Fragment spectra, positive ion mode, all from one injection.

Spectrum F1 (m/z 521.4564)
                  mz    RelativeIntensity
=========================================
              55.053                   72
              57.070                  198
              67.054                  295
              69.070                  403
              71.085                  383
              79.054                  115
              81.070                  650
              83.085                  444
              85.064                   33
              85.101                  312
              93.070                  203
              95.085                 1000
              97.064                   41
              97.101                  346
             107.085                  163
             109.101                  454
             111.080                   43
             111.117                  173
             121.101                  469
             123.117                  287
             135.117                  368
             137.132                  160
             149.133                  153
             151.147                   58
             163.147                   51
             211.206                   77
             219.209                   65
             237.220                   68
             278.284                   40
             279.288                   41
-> Ion formula C33H61O4+; adduct and structure open. RT 1483 s.
Fragment ions: 211.206 C14H27O+ | 149.133 C11H17+ | 137.132 C10H17+ | 135.117 C10H15+ | 123.117 C9H15+ | 121.101 C9H13+ | 111.117 C8H15+ | 111.080 C7H11O+ | 109.101 C8H13+ | 107.085 C8H11+ | 97.101 C7H13+ | 97.064 C6H9O+ | 95.085 C7H11+ | 93.070 C7H9+ | 85.101 C6H13+ | 83.085 C6H11+ | 81.070 C6H9+ | 79.054 C6H7+ | 71.085 C5H11+ | 69.070 C5H9+ | 67.054 C5H7+ | 57.070 C4H9+ | 55.053 C4H7+

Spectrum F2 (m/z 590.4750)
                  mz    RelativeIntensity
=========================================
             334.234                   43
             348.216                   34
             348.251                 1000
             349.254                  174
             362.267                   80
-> Ion C34H65NNaO5+, likely [M+Na]+ of C34H65NO5; structure open. Likely class: Carboxylic acids and derivatives. RT 1488 s.
Structure candidates for C34H65NO5 [M+Na]+, most likely first: CC(C)CCCCCCCCCCCC(=O)OC(CCCCCCCCCCCC(C)C)CC(=O)NCC(=O)O (0.30) | NAGly 15:0/17:0, CCCCCCCCCCCCCCC(=O)OC(CCCCCCCC)CCCCCCCC(=O)NCC(=O)O (0.19) | CCCCCCCCCCCCCCC(CC(=O)NCC(=O)O)OC(=O)CCCCCCCCCCCC(C)C (0.06) | not listed (0.45)
Fragment ions: 362.267 C20H37NNaO3+ | 348.251 C19H35NNaO3+ | 334.234 C18H33NNaO3+

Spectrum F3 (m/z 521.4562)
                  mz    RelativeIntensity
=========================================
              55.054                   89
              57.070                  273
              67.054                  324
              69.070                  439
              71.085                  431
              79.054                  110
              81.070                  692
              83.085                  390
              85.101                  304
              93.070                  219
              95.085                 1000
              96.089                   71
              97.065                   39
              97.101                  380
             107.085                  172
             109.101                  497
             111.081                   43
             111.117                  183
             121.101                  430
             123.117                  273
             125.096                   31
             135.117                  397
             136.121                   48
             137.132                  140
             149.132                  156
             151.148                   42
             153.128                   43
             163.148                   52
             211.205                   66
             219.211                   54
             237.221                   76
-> Ion formula C33H61O4+; adduct and structure open. RT 1484 s.
Fragment ions: 237.221 C16H29O+ | 219.211 C16H27+ | 211.205 C14H27O+ | 163.148 C12H19+ | 153.128 C10H17O+ | 151.148 C11H19+ | 149.132 C11H17+ | 137.132 C10H17+ | 135.117 C10H15+ | 123.117 C9H15+ | 121.101 C9H13+ | 111.117 C8H15+ | 111.081 C7H11O+ | 109.101 C8H13+ | 107.085 C8H11+ | 97.101 C7H13+ | 95.085 C7H11+ | 93.070 C7H9+ | 85.101 C6H13+ | 83.085 C6H11+ | 81.070 C6H9+ | 79.054 C6H7+ | 71.085 C5H11+ | 69.070 C5H9+ | 67.054 C5H7+ | 57.070 C4H9+ | 55.054 C4H7+

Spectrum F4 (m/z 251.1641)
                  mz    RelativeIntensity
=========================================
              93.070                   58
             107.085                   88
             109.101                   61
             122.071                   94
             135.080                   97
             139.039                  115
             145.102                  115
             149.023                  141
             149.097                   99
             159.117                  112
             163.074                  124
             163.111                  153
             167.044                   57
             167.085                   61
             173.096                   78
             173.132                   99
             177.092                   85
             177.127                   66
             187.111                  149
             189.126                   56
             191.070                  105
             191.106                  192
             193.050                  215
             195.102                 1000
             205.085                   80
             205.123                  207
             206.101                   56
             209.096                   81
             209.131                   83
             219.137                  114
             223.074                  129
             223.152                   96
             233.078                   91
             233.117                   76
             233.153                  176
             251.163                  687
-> Ion C15H23O3+, likely [M+H]+ of C15H22O3; structure open. RT 1531 s.
Fragment ions: 251.163 C15H23O3+ (precursor) | 233.153 C15H21O2+ (H2O lost) | 219.137 C14H19O2+ (CH4O lost) | 205.123 C13H17O2+ (C2H6O lost) | 195.102 C11H15O3+ (C4H8 lost) | 191.106 C12H15O2+ (C3H8O lost) | 187.111 C13H15O+ (C2H8O2 lost) | 177.127 C12H17O+ (C3H6O2 lost) | 177.092 C11H13O2+ (C4H10O lost) | 173.132 C13H17+ (C2H6O3 lost) | 173.096 C12H13O+ (C3H10O2 lost) | 167.085 C13H11+ (C2H12O3 lost) | 163.111 C11H15O+ (C4H8O2 lost) | 163.074 C10H11O2+ (C5H12O lost) | 159.117 C12H15+ (C3H8O3 lost) | 149.097 C10H13O+ (C5H10O2 lost) | 145.102 C11H13+ (C4H10O3 lost) | 139.039 C7H7O3+ (C8H16 lost) | 135.080 C9H11O+ (C6H12O2 lost) | 109.101 C8H13+ (C7H10O3 lost) | 107.085 C8H11+ (C7H12O3 lost) | 93.070 C7H9+ (C8H14O3 lost)

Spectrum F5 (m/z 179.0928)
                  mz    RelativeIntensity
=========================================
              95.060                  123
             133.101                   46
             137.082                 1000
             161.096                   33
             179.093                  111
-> Ion formula C8H11N4O+; adduct and structure open. RT 1526 s.
Fragment ions: 179.093 C8H11N4O+ (precursor) | 137.082 C6H9N4+ (C2H2O lost) | 95.060 C5H7N2+ (C3H4N2O lost)

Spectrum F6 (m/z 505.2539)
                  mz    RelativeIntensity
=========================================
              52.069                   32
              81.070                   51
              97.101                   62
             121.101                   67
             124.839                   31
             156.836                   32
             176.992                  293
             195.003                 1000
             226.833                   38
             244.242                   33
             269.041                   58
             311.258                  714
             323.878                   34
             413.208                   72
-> Lipid LPG 16:1 (C22H43O9P, [M+Na]+); chains and positions are not fixed. RT 1497 s.
Fragment ions: 413.208 C21H34O6P+ (CH9NaO3 lost) | 311.258 C19H35O3+ (C3H8NaO6P lost) | 195.003 C3H9NaO6P+ | 176.992 C3H7NaO5P+ | 121.101 C9H13+ | 97.101 C7H13+ | 81.070 C6H9+

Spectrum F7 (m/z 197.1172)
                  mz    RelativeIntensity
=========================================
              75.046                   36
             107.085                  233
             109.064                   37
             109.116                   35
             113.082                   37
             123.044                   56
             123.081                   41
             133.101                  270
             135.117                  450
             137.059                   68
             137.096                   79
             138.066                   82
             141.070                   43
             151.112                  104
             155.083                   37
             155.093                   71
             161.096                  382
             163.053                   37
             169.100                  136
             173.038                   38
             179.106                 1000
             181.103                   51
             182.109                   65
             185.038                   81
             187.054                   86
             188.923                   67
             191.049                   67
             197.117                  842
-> Level 3: C11H16O3 | [M+H]+ | Loliolide or isomer | C1(O)CC(C)(C)C2=CC(=O)OC2(C)C1. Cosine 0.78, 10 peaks. RT 1524 s.
Fragment ions: 197.117 C11H17O3+ (precursor) | 179.106 C11H15O2+ (H2O lost) | 161.096 C11H13O+ (2 H2O lost) | 151.112 C10H15O+ (CH2O2 lost) | 137.096 C9H13O+ (C2H4O2 lost) | 137.059 C8H9O2+ (C3H8O lost) | 135.117 C10H15+ (CH2O3 lost) | 133.101 C10H13+ (CH2O2 + H2O lost) | 123.081 C8H11O+ (C3H6O2 lost) | 123.044 C7H7O2+ (C4H10O lost) | 109.064 C7H9O+ (C4H8O2 lost) | 107.085 C8H11+ (C3H6O3 lost)

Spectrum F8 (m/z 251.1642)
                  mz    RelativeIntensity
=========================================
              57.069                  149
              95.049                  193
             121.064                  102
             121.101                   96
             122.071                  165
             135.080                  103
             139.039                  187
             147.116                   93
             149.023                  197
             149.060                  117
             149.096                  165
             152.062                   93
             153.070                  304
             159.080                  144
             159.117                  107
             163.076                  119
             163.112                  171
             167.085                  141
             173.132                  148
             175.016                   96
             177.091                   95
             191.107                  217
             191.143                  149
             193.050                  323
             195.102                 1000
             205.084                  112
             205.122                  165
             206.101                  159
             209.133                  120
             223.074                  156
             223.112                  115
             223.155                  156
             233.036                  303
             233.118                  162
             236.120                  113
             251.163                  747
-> Ion C15H23O3+, likely [M+H]+ of C15H22O3; structure open. RT 1511 s.
Fragment ions: 251.163 C15H23O3+ (precursor) | 205.122 C13H17O2+ (C2H6O lost) | 195.102 C11H15O3+ (C4H8 lost) | 191.143 C13H19O+ (C2H4O2 lost) | 191.107 C12H15O2+ (C3H8O lost) | 177.091 C11H13O2+ (C4H10O lost) | 173.132 C13H17+ (C2H6O3 lost) | 167.085 C13H11+ (C2H12O3 lost) | 163.112 C11H15O+ (C4H8O2 lost) | 159.117 C12H15+ (C3H8O3 lost) | 153.070 C12H9+ (C3H14O3 lost) | 149.096 C10H13O+ (C5H10O2 lost) | 149.060 C9H9O2+ (C6H14O lost) | 147.116 C11H15+ (C4H8O3 lost) | 139.039 C7H7O3+ (C8H16 lost) | 135.080 C9H11O+ (C6H12O2 lost) | 121.101 C9H13+ (C6H10O3 lost) | 121.064 C8H9O+ (C7H14O2 lost) | 95.049 C6H7O+ (C9H16O2 lost) | 57.069 C4H9+ (C11H14O3 lost)

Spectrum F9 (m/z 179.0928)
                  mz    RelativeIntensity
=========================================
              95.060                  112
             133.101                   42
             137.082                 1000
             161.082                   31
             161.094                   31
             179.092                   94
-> Ion formula C8H11N4O+; adduct and structure open. RT 1527 s.
Fragment ions: 179.092 C8H11N4O+ (precursor) | 137.082 C6H9N4+ (C2H2O lost) | 95.060 C5H7N2+ (C3H4N2O lost)

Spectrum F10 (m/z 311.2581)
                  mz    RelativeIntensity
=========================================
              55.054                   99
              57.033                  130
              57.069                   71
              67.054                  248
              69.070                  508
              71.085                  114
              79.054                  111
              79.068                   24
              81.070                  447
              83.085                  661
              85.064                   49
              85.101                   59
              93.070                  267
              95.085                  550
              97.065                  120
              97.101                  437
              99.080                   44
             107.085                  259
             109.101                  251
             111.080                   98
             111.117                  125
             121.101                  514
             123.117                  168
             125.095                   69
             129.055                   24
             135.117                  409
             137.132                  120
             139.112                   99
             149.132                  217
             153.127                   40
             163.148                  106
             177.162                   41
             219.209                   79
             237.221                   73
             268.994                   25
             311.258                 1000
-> Ion formula C19H35O3+; adduct and structure open. Likely class: Glycerolipids. RT 1494 s.
Fragment ions: 311.258 C19H35O3+ (precursor) | 237.221 C16H29O+ (C3H6O2 lost) | 163.148 C12H19+ (C7H16O3 lost) | 153.127 C10H17O+ (C9H18O2 lost) | 149.132 C11H17+ (C8H18O3 lost) | 139.112 C9H15O+ (C10H20O2 lost) | 137.132 C10H17+ (C9H18O3 lost) | 135.117 C10H15+ (C9H20O3 lost) | 125.095 C8H13O+ (C11H22O2 lost) | 123.117 C9H15+ (C10H20O3 lost) | 121.101 C9H13+ (C10H22O3 lost) | 111.117 C8H15+ | 111.080 C7H11O+ | 109.101 C8H13+ | 107.085 C8H11+ | 99.080 C6H11O+ | 97.101 C7H13+ | 97.065 C6H9O+ | 95.085 C7H11+ | 93.070 C7H9+ | 85.101 C6H13+ | 85.064 C5H9O+ | 83.085 C6H11+ | 81.070 C6H9+ | 79.054 C6H7+ | 71.085 C5H11+ | 69.070 C5H9+ | 67.054 C5H7+ | 57.069 C4H9+ | 57.033 C3H5O+ | 55.054 C4H7+

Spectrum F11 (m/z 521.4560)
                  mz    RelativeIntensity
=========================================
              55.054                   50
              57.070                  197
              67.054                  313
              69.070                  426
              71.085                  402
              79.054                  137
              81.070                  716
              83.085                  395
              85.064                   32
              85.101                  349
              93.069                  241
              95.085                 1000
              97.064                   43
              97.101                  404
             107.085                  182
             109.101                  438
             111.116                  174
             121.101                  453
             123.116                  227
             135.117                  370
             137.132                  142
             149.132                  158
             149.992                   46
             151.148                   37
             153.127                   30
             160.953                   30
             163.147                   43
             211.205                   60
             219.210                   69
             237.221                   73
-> Ion formula C33H61O4+; adduct and structure open. RT 1492 s.
Fragment ions: 237.221 C16H29O+ | 219.210 C16H27+ | 211.205 C14H27O+ | 163.147 C12H19+ | 149.132 C11H17+ | 137.132 C10H17+ | 135.117 C10H15+ | 123.116 C9H15+ | 121.101 C9H13+ | 111.116 C8H15+ | 109.101 C8H13+ | 107.085 C8H11+ | 97.101 C7H13+ | 97.064 C6H9O+ | 95.085 C7H11+ | 93.069 C7H9+ | 85.101 C6H13+ | 83.085 C6H11+ | 81.070 C6H9+ | 79.054 C6H7+ | 71.085 C5H11+ | 69.070 C5H9+ | 67.054 C5H7+ | 57.070 C4H9+ | 55.054 C4H7+

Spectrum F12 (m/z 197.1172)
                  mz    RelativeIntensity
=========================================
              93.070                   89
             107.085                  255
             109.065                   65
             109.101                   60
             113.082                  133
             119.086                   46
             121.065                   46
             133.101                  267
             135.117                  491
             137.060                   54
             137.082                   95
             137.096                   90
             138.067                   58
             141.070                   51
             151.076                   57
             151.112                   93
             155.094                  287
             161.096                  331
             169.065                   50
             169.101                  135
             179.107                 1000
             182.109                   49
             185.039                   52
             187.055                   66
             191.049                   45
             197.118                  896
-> Formula C11H16O3, ion [M+H]+. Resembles Loliolide (CC1(C)CC(O)CC2(C)OC(=O)C=C12) but not peak for peak; possibly an isomer. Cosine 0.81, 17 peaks. RT 1514 s.
Fragment ions: 197.118 C11H17O3+ (precursor) | 179.107 C11H15O2+ (H2O lost) | 161.096 C11H13O+ (2 H2O lost) | 151.112 C10H15O+ (CH2O2 lost) | 151.076 C9H11O2+ (C2H6O lost) | 137.096 C9H13O+ (C2H4O2 lost) | 137.060 C8H9O2+ (C3H8O lost) | 135.117 C10H15+ (CH2O3 lost) | 133.101 C10H13+ (CH2O2 + H2O lost) | 121.065 C8H9O+ (C3H8O2 lost) | 119.086 C9H11+ (C2H6O3 lost) | 109.101 C8H13+ (C3H4O3 lost) | 109.065 C7H9O+ (C4H8O2 lost) | 107.085 C8H11+ (C3H6O3 lost) | 93.070 C7H9+ (C4H8O3 lost)

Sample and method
Source given for the study: environmental samples
Mass spectrometer: Q Exactive
Preparation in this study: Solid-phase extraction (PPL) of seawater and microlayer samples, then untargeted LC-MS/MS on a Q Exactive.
Setting: seaspray mesocosm
Material: total organic matter
Extract: solid-phase extraction (PPL)
Data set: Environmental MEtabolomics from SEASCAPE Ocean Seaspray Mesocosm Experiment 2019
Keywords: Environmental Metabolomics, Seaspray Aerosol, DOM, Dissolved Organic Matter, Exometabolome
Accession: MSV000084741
